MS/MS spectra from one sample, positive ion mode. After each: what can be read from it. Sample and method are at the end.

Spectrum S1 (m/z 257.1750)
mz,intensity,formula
55.0180,15,C3H3O+
55.0545,16,C4H7+
67.0542,26,C5H7+
71.0855,13,C5H11+
79.0542,21,C6H7+
81.0698,24,C6H9+
83.0491,12,C5H7O+
87.0440,13,C4H7O2+
91.0541,14,C7H7+
93.0698,13,C7H9+
95.0854,26,C7H11+
97.0647,69,C6H9O+
105.0698,16,C8H9+
109.1010,19,C8H13+
113.0596,28,C6H9O2+
119.0854,17,C9H11+
123.0803,18,C8H11O+
125.0597,30,C7H9O2+
127.1116,16,C8H15O+
161.1325,15,C12H17+ loss of C2H8O4
175.1481,18,C13H19+ loss of CH6O4
193.1585,85,C13H21O+ loss of CH2O2 + H2O
203.1428,12,C14H19O+ loss of 3 H2O
211.0749,16,
221.1533,100,C14H21O2+ loss of 2 H2O
239.0702,12,
239.1635,51,C14H23O3+ loss of H2O
257.1733,25,C14H25O4+ (precursor)
Which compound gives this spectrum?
Likely formula C14H24O4 ([M+H]+, ion C14H25O4+). Estimated probability 0.92. Retention time: 307 s.

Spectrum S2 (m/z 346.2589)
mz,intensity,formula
55.0545,40,C4H7+
60.0446,59,
67.0543,50,C5H7+
69.0699,26,C5H9+
79.0541,51,C6H7+
81.0698,72,C6H9+
83.0854,22,C6H11+
91.0542,43,C7H7+
93.0698,63,C7H9+
95.0854,62,C7H11+
99.0804,25,C6H11O+
105.0699,47,C8H9+
107.0854,38,C8H11+
109.1012,36,C8H13+
119.0855,47,C9H11+
121.1011,32,C9H13+
123.0804,40,C8H11O+
131.0854,21,C10H11+
133.1013,33,C10H13+
145.1012,23,C11H13+
149.0962,21,C10H13O+
159.1167,22,C12H15+
249.1852,22,C16H25O2+ loss of C2H11NO3
275.1999,100,C18H27O2+ loss of H9NO3
292.1984,82,
293.2108,72,C18H29O3+ loss of 2 H2O + NH3
311.2210,29,C18H31O4+ loss of H2O + NH3
346.2590,27,C18H36NO5+ (precursor)
What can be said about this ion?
The ion is C18H36NO5+. Estimated probability 1.00. Retention time: 308 s.

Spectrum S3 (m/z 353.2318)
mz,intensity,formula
55.0544,92,C4H7+
59.0493,15,C3H7O+
67.0542,20,C5H7+
69.0699,21,C5H9+
71.0855,25,C5H11+
79.0542,21,C6H7+
81.0697,18,C6H9+
83.0490,78,C5H7O+
91.0541,38,C7H7+
93.0698,33,C7H9+
99.0803,22,C6H11O+
101.0596,95,C5H9O2+
105.0697,24,C8H9+
111.0439,100,C6H7O2+
117.0697,20,C9H9+
119.0854,32,C9H11+
121.0647,15,C8H9O+
129.0545,43,C6H9O3+
133.1013,14,C10H13+
157.1012,18,C12H13+
173.1323,19,C13H17+
181.0858,26,C10H13O3+
185.0961,16,C13H13O+
189.1635,23,C14H21+
299.2003,15,C20H27O2+ loss of 3 H2O
317.2102,54,C20H29O3+ loss of 2 H2O
335.2205,21,C20H31O4+ loss of H2O
353.2303,14,C20H33O5+ (precursor)
What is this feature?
The ion is C20H33O5+. Estimated probability 1.00. Retention time: 308 s.

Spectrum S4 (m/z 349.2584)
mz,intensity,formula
55.0544,36,C4H7+
57.0701,20,C4H9+
67.0542,69,C5H7+
69.0698,34,C5H9+
71.0855,16,C5H11+
79.0542,38,C6H7+
81.0698,73,C6H9+
83.0854,25,C6H11+
85.0647,16,C5H9O+
91.0542,29,C7H7+
93.0698,52,C7H9+
95.0855,57,C7H11+
97.0648,16,C6H9O+
105.0698,20,C8H9+
107.0854,34,C8H11+
109.1011,38,C8H13+
113.0959,16,
119.0854,26,C9H11+
121.1010,31,C9H13+
127.1117,17,
133.1011,21,
135.1167,24,C10H15+
147.1167,16,C11H15+
149.1320,15,C11H17+
241.1948,14,
259.2051,16,
277.2159,100,
295.2263,83,C18H31O3+ loss of 3 H2O
Best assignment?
Level 3: related to FA 18:1;O2, with +H2O2 (+34.0055 Da). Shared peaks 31, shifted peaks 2. Formula C18H36O6, [M+H]+. Treat the relationship as a lead only. Retention time: 309 s.

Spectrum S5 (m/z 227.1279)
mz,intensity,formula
55.0180,5,C3H3O+
55.0544,11,C4H7+
57.0336,4,C3H5O+
67.0542,14,C5H7+
69.0699,7,C5H9+
79.0541,22,C6H7+
81.0334,4,C5H5O+
81.0698,20,C6H9+
83.0489,4,C5H7O+
83.0854,10,C6H11+
91.0541,7,C7H7+
93.0698,35,C7H9+
95.0491,7,C6H7O+
95.0854,41,C7H11+
99.0441,4,C5H7O2+
105.0698,8,C8H9+
107.0490,11,C7H7O+
107.0854,25,C8H11+
117.0698,9,C9H9+
119.0855,10,C9H11+
121.0647,6,C8H9O+
121.1010,14,C9H13+
135.1167,47,C10H15+ loss of C2H4O4
145.1010,28,C11H13+ loss of CH6O4
163.1116,67,C11H15O+ loss of CH2O2 + H2O
181.1221,14,C11H17O2+ loss of CH2O2
209.1169,4,C12H17O3+ loss of H2O
227.1274,100,C12H19O4+ (precursor)
Which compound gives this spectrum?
The ion is C12H19O4+. Estimated probability 1.00. Retention time: 309 s.

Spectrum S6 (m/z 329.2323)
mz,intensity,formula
55.0545,38,C4H7+
67.0543,70,C5H7+
69.0699,28,C5H9+
71.0491,22,C4H7O+
79.0541,50,C6H7+
81.0698,72,C6H9+
83.0854,22,C6H11+
85.1011,22,C6H13+
91.0541,51,C7H7+
93.0699,68,C7H9+
95.0854,63,C7H11+
105.0697,37,C8H9+
107.0854,43,C8H11+
109.1012,33,C8H13+
113.0961,25,C7H13O+
119.0856,50,C9H11+
121.1012,35,C9H13+
123.0804,38,C8H11O+
125.0960,24,C8H13O+
131.0853,23,C10H11+
133.1011,31,C10H13+
135.1166,20,C10H15+
145.1010,26,C11H13+
147.0802,23,C10H11O+
163.1116,22,C11H15O+
275.1999,91,C18H27O2+ loss of 3 H2O
293.2106,100,C18H29O3+ loss of 2 H2O
311.2205,22,C18H31O4+ loss of H2O
What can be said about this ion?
The ion is C18H33O5+. Estimated probability 1.00. Retention time: 309 s.

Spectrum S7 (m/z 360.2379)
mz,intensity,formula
55.0544,49,C4H7+
67.0543,50,C5H7+
69.0698,37,C5H9+
79.0541,56,C6H7+
81.0698,61,C6H9+
83.0854,55,C6H11+
91.0541,53,C7H7+
93.0698,62,C7H9+
95.0854,81,C7H11+
105.0697,44,C8H9+
107.0856,53,C8H11+
111.0803,35,C7H11O+
119.0853,50,C9H11+
121.1012,42,C9H13+
123.0803,43,C8H11O+
131.0855,36,C10H11+
133.1012,35,C10H13+
137.0958,32,C9H13O+
139.0752,39,C8H11O2+
157.0858,38,C8H13O3+
193.0856,63,C11H13O3+
211.0957,33,
229.1064,44,C11H17O5+
261.1851,42,C17H25O2+ loss of CH9NO4
271.1688,46,C18H23O2+ loss of H11NO4
289.1794,97,C18H25O3+ loss of H9NO3
307.1897,100,C18H27O4+ loss of 2 H2O + NH3
325.2010,57,C18H29O5+ loss of H2O + NH3
Best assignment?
The ion is C18H34NO6+. Estimated probability 1.00. Retention time: 309 s.

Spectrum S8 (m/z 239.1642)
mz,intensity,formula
55.0180,17,C3H3O+
55.0544,17,C4H7+
57.0337,12,C3H5O+
67.0543,33,C5H7+
69.0701,14,C5H9+
71.0855,17,C5H11+
79.0541,27,C6H7+
81.0698,28,C6H9+
83.0490,13,C5H7O+
91.0540,14,C7H7+
93.0697,20,C7H9+
95.0854,30,C7H11+
97.0648,62,C6H9O+
99.0802,12,C6H11O+
105.0697,16,C8H9+
109.1012,22,C8H13+
113.0595,28,C6H9O2+
119.0854,24,C9H11+
123.0802,26,C8H11O+
125.0596,23,C7H9O2+
127.1116,20,C8H15O+
137.0957,13,C9H13O+
161.1324,16,C12H17+ loss of C2H6O3
175.1477,11,C13H19+ loss of CH2O2 + H2O
193.1584,86,C13H21O+ loss of CH2O2
203.1425,10,C14H19O+ loss of 2 H2O
221.1531,100,C14H21O2+ loss of H2O
239.1634,78,C14H23O3+ (precursor)
Which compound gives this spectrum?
The ion is C14H23O3+. Estimated probability 1.00. Retention time: 310 s.

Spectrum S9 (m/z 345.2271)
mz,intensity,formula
55.0544,21,C4H7+
57.0337,15,C3H5O+
67.0542,33,C5H7+
69.0699,17,C5H9+
79.0541,25,C6H7+
81.0334,12,C5H5O+
81.0698,37,C6H9+
83.0854,12,C6H11+
91.0541,22,C7H7+
93.0698,31,C7H9+
95.0491,15,C6H7O+
95.0854,43,C7H11+
97.0647,13,C6H9O+
97.1009,13,C7H13+
99.0803,20,C6H11O+
105.0697,17,C8H9+
107.0854,22,C8H11+
109.0647,13,C7H9O+
109.1009,15,C8H13+
119.0854,16,C9H11+
121.1011,16,C9H13+
123.0803,48,C8H11O+
125.0960,12,C8H13O+
131.0854,16,C10H11+
149.0959,25,C10H13O+
273.1842,23,C18H25O2+ loss of H8O4
291.1949,100,C18H27O3+ loss of 3 H2O
309.2053,19,C18H29O4+ loss of 2 H2O
Identity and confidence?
Likely formula C18H32O6 ([M+H]+, ion C18H33O6+). Estimated probability 0.90. Retention time: 310 s.
Structure candidates for C18H32O6 [M+H]+, most likely first: delta14-10-PhytoF, CCC(O)C=CC1OC(C(O)CCCCCCCC(=O)O)CC1O (0.07); FA 18:2+4O, CCC(O)C1CC(O)C(C=CC(O)CCCCCCCC(=O)O)O1 (0.06); delta10-13-PhytoF, CCC1OC(C(O)C=CC(O)CCCCCCCC(=O)O)CC1O (0.04); delta14-9-PhytoF, CCC(O)C=CC(O)C1CC(O)C(CCCCCCCC(=O)O)O1 (0.04); not listed (0.79)

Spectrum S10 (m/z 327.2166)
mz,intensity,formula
55.0544,22,C4H7+
57.0337,19,C3H5O+
67.0542,39,C5H7+
69.0699,22,C5H9+
79.0542,27,C6H7+
81.0698,42,C6H9+
83.0853,14,C6H11+
91.0541,26,C7H7+
93.0698,34,C7H9+
95.0491,16,C6H7O+
95.0855,48,C7H11+
97.0646,14,C6H9O+
99.0804,16,C6H11O+
105.0697,22,C8H9+
107.0854,29,C8H11+
109.0647,22,C7H9O+
109.1010,14,C8H13+
119.0855,18,C9H11+
121.1010,20,C9H13+
123.0803,38,C8H11O+
125.0959,14,C8H13O+
131.0854,23,C10H11+
133.1012,15,C10H13+
145.1011,14,C11H13+
149.0959,24,C10H13O+
273.1842,38,C18H25O2+ loss of 3 H2O
291.1949,100,C18H27O3+ loss of 2 H2O
309.2049,27,C18H29O4+ loss of H2O
Identity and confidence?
The ion is C18H31O5+. Estimated probability 1.00. Retention time: 310 s.

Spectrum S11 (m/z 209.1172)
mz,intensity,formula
55.0180,18,C3H3O+
55.0544,40,C4H7+
57.0337,9,C3H5O+
67.0542,45,C5H7+
69.0698,24,C5H9+
79.0541,66,C6H7+
81.0333,10,C5H5O+
81.0698,53,C6H9+
83.0489,10,C5H7O+
83.0854,24,C6H11+
91.0540,27,C7H7+
93.0698,91,C7H9+
95.0490,20,C6H7O+
95.0854,100,C7H11+
97.0283,10,C5H5O2+
97.0648,9,C6H9O+
99.0440,11,C5H7O2+
105.0699,19,C8H9+
107.0491,22,C7H7O+
107.0854,63,C8H11+
117.0697,22,C9H9+ loss of C3H8O3
119.0854,24,C9H11+ loss of C3H6O3
121.0647,20,C8H9O+ loss of C4H8O2
121.1011,24,C9H13+ loss of C3H4O3
135.1167,85,C10H15+ loss of C2H2O3
145.1010,60,C11H13+ loss of CH2O2 + H2O
163.1115,89,C11H15O+ loss of CH2O2
165.1270,11,C11H17O+ loss of CO2
What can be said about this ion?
The ion is C12H17O3+. Estimated probability 1.00. Retention time: 310 s.

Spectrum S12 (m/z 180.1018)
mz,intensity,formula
106.0650,2,C7H8N+ loss of C3H6O2
107.0728,4,C7H9N+•
120.0807,34,C8H10N+ loss of C2H4O2
121.0885,24,C8H11N+•
134.0962,2,C9H12N+ loss of CH2O2
162.0911,9,C10H12NO+ loss of H2O
180.1017,100,C10H14NO2+ (precursor)
Best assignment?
The ion is C10H14NO2+. May be an in-source fragment. Estimated probability 1.00. Retention time: 311 s.

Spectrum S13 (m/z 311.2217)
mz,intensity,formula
55.0181,23,C3H3O+
55.0544,43,C4H7+
67.0542,62,C5H7+
69.0699,31,C5H9+
71.0855,21,C5H11+
79.0542,49,C6H7+
81.0698,77,C6H9+
83.0490,21,C5H7O+
83.0854,28,C6H11+
91.0541,47,C7H7+
93.0698,63,C7H9+
95.0854,54,C7H11+
97.0647,25,C6H9O+
97.1010,22,C7H13+
99.0803,21,C6H11O+
105.0698,38,C8H9+
107.0854,53,C8H11+
109.1011,27,C8H13+
119.0854,41,C9H11+
121.1011,34,C9H13+
125.0959,25,C8H13O+
131.0854,21,C10H11+
133.1010,35,C10H13+
135.1168,19,C10H15+
145.1010,24,C11H13+
147.1166,22,C11H15+
275.2000,100,C18H27O2+ loss of 2 H2O
293.2104,67,C18H29O3+ loss of H2O
Which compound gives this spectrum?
The ion is C18H31O4+. Estimated probability 1.00. Retention time: 311 s.

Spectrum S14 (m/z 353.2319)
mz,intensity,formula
55.0545,76,C4H7+
59.0493,15,C3H7O+
67.0543,17,C5H7+
69.0699,17,C5H9+
71.0855,23,C5H11+
79.0542,20,C6H7+
81.0699,15,C6H9+
83.0491,70,C5H7O+
91.0542,34,C7H7+
93.0698,34,C7H9+
99.0804,14,C6H11O+
101.0597,100,C5H9O2+
105.0697,17,C8H9+
111.0439,98,C6H7O2+
117.0699,18,C9H9+
119.0854,28,C9H11+
121.0647,13,C8H9O+
129.0544,41,C6H9O3+
131.0855,12,C10H11+
157.1006,15,C12H13+
173.1322,19,C13H17+
181.0860,33,C10H13O3+
185.0959,13,C13H13O+
189.1638,30,C14H21+
299.1989,13,
317.2106,44,C20H29O3+ loss of 2 H2O
335.2195,16,
353.2316,16,C20H33O5+ (precursor)
Best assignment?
The ion is C20H33O5+. Estimated probability 1.00. Retention time: 312 s.

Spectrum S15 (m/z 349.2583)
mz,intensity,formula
55.0545,32,C4H7+
57.0701,20,C4H9+
67.0543,65,C5H7+
69.0699,31,C5H9+
71.0855,20,C5H11+
79.0541,35,C6H7+
81.0698,74,C6H9+
83.0854,26,C6H11+
85.0648,18,C5H9O+
91.0543,24,C7H7+
93.0698,48,C7H9+
95.0855,58,C7H11+
99.0804,17,
105.0699,24,C8H9+
107.0855,37,C8H11+
109.1011,36,C8H13+
113.0960,17,
119.0855,24,C9H11+
121.1011,33,C9H13+
123.1169,15,C9H15+
125.0958,16,C8H13O+
133.1011,24,
135.1167,32,C10H15+
147.1169,20,C11H15+
149.1325,15,C11H17+
259.2055,19,
277.2159,100,
295.2265,99,C18H31O3+ loss of 3 H2O
What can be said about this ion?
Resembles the [M+H]+ spectrum of FA 18:1;O2 (m/z 315.2530); the precursor differs by +H2O2. (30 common, 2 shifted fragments) That gives C18H36O6 ([M+H]+). The scaffold is a hypothesis. Retention time: 312 s.

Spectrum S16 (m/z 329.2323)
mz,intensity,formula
55.0545,38,C4H7+
67.0542,69,C5H7+
69.0699,35,C5H9+
71.0491,21,C4H7O+
79.0541,49,C6H7+
81.0698,81,C6H9+
83.0490,24,C5H7O+
91.0541,49,C7H7+
93.0698,78,C7H9+
95.0490,21,C6H7O+
95.0854,69,C7H11+
97.0645,21,C6H9O+
99.0803,24,C6H11O+
105.0698,41,C8H9+
107.0854,53,C8H11+
109.1011,26,C8H13+
119.0854,55,C9H11+
121.1010,37,C9H13+
123.0803,26,C8H11O+
125.0960,22,C8H13O+
131.0854,27,C10H11+
133.1011,39,C10H13+
135.1165,24,C10H15+
145.1008,24,C11H13+
147.0804,28,C10H11O+
257.1898,26,C18H25O+ loss of H8O4
275.2000,100,C18H27O2+ loss of 3 H2O
293.2104,84,C18H29O3+ loss of 2 H2O
Identity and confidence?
The ion is C18H33O5+. Estimated probability 1.00. Retention time: 313 s.

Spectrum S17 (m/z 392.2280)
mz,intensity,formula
55.0544,37,C4H7+
67.0543,65,C5H7+
69.0699,29,C5H9+
71.0492,40,C4H7O+
79.0541,45,C6H7+
81.0698,81,C6H9+
91.0541,28,C7H7+
93.0698,53,C7H9+
95.0490,42,C6H7O+
95.0855,67,C7H11+
97.0648,36,C6H9O+
105.0698,34,C8H9+
107.0855,31,C8H11+
109.1010,29,C8H13+
111.0439,41,C6H7O2+
113.0596,74,C6H9O2+
121.1012,31,C9H13+
123.0804,85,C8H11O+
151.0752,39,C9H11O2+
163.1116,38,C11H15O+
169.0858,41,C9H13O3+
181.1219,32,C11H17O2+
187.0963,77,C9H15O4+
191.1063,33,C12H15O2+
209.1170,30,C12H17O3+
227.1275,100,C12H19O4+
339.1797,81,C18H27O6+ loss of 2 H2O + NH3
357.1915,30,C18H29O7+ loss of H2O + NH3
What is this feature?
Best ion formula, uncertain: C18H34NO8+. Estimated probability 0.65. Retention time: 313 s.

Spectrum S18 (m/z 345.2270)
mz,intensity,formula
55.0545,28,C4H7+
57.0337,16,C3H5O+
67.0542,40,C5H7+
69.0699,26,C5H9+
79.0542,34,C6H7+
81.0697,54,C6H9+
83.0853,15,C6H11+
91.0542,27,C7H7+
93.0699,39,C7H9+
95.0490,15,C6H7O+
95.0854,59,C7H11+
97.0647,16,C6H9O+
97.1012,19,C7H13+
99.0802,18,C6H11O+
105.0699,24,C8H9+
107.0856,26,C8H11+
109.0648,20,C7H9O+
109.1011,24,C8H13+
119.0855,22,C9H11+
121.1009,23,C9H13+
123.0804,40,C8H11O+
125.0960,22,C8H13O+
131.0853,18,C10H11+
133.1014,16,C10H13+
149.0960,18,C10H13O+
273.1843,30,C18H25O2+ loss of H8O4
291.1952,100,C18H27O3+ loss of 3 H2O
309.2051,28,C18H29O4+ loss of 2 H2O
Annotation?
Likely formula C18H32O6 ([M+H]+, ion C18H33O6+). Estimated probability 0.90. Retention time: 313 s.
Structure candidates for C18H32O6 [M+H]+, most likely first: delta14-10-PhytoF, CCC(O)C=CC1OC(C(O)CCCCCCCC(=O)O)CC1O (0.07); FA 18:2+4O, CCC(O)C1CC(O)C(C=CC(O)CCCCCCCC(=O)O)O1 (0.06); delta10-13-PhytoF, CCC1OC(C(O)C=CC(O)CCCCCCCC(=O)O)CC1O (0.04); delta14-9-PhytoF, CCC(O)C=CC(O)C1CC(O)C(CCCCCCCC(=O)O)O1 (0.04); not listed (0.79)

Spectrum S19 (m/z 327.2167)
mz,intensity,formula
55.0544,25,C4H7+
57.0337,19,C3H5O+
67.0543,34,C5H7+
69.0698,17,C5H9+
79.0541,29,C6H7+
81.0698,40,C6H9+
83.0490,12,C5H7O+
83.0855,14,C6H11+
91.0542,19,C7H7+
93.0698,35,C7H9+
95.0491,17,C6H7O+
95.0854,40,C7H11+
97.1011,11,C7H13+
99.0804,12,C6H11O+
105.0698,20,C8H9+
107.0855,23,C8H11+
109.0648,21,C7H9O+
109.1011,13,C8H13+
119.0856,20,C9H11+
121.1010,16,C9H13+
123.0803,40,C8H11O+
125.0961,16,C8H13O+
131.0854,16,C10H11+
133.1012,13,C10H13+
149.0961,20,C10H13O+
273.1843,32,C18H25O2+ loss of 3 H2O
291.1949,100,C18H27O3+ loss of 2 H2O
309.2050,24,C18H29O4+ loss of H2O
Which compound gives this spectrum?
The ion is C18H31O5+. Estimated probability 1.00. Retention time: 314 s.

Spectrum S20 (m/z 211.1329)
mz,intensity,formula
55.0545,56,C4H7+
67.0543,65,C5H7+
69.0699,36,C5H9+
79.0542,44,C6H7+
81.0334,60,C5H5O+
81.0698,100,C6H9+
83.0490,46,C5H7O+
83.0852,35,C6H11+
91.0541,71,C7H7+
93.0698,46,C7H9+
95.0489,45,C6H7O+
95.0855,37,C7H11+
105.0697,61,C8H9+
107.0854,35,C8H11+
109.0649,30,C7H9O+
109.1012,42,C8H13+
119.0855,53,C9H11+ loss of C3H8O3
121.1011,27,C9H13+ loss of C3H6O3
123.1165,27,C9H15+ loss of C3H4O3
133.1012,41,C10H13+ loss of C2H6O3
135.1166,24,C10H15+ loss of C2H4O3
147.1167,86,C11H15+ loss of CH2O2 + H2O
151.1118,23,C10H15O+ loss of C2H4O2
157.1008,35,C12H13+ loss of 3 H2O
165.1277,29,C11H17O+ loss of CH2O2
175.1113,37,C12H15O+ loss of 2 H2O
193.1221,53,C12H17O2+ loss of H2O
211.1330,34,C12H19O3+ (precursor)
What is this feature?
The ion is C12H19O3+. Estimated probability 1.00. Retention time: 314 s.

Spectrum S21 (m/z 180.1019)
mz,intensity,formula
106.0648,2,C7H8N+ loss of C3H6O2
107.0727,3,
120.0806,33,C8H10N+ loss of C2H4O2
121.0885,26,C8H11N+•
162.0911,9,C10H12NO+ loss of H2O
180.1017,100,C10H14NO2+ (precursor)
What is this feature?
The ion is C10H14NO2+. May be an in-source fragment. Estimated probability 1.00. Retention time: 315 s.

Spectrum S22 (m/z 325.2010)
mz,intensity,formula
55.0544,64,C4H7+
67.0542,60,C5H7+
69.0699,35,C5H9+
79.0541,53,C6H7+
81.0698,72,C6H9+
83.0490,92,C5H7O+
91.0542,48,C7H7+
93.0698,66,C7H9+
95.0491,25,C6H7O+
95.0854,97,C7H11+
97.0646,22,C6H9O+
105.0698,45,C8H9+
107.0854,47,C8H11+
109.0649,25,C7H9O+
109.1012,35,C8H13+
119.0855,50,C9H11+
121.1012,24,C9H13+
123.0806,32,C8H11O+
131.0854,28,C10H11+
133.1009,34,C10H13+
135.0801,23,C9H11O+
145.1010,23,C11H13+
149.0960,26,C10H13O+
261.1845,43,
271.1684,44,C18H23O2+ loss of 3 H2O
289.1792,100,C18H25O3+ loss of 2 H2O
307.1896,54,C18H27O4+ loss of H2O
325.2001,70,C18H29O5+ (precursor)
Best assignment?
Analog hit: FA 18:2;O3 | [M+H-H2O]+ | delta +13.9793 | +O -H2. 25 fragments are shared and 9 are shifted. That gives C18H29O5+. Reads as CH2 oxidized to a carbonyl. The formula is firmer than the structure. Retention time: 315 s.

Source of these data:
Species: Mus musculus
Acquired on: Q Exactive
Study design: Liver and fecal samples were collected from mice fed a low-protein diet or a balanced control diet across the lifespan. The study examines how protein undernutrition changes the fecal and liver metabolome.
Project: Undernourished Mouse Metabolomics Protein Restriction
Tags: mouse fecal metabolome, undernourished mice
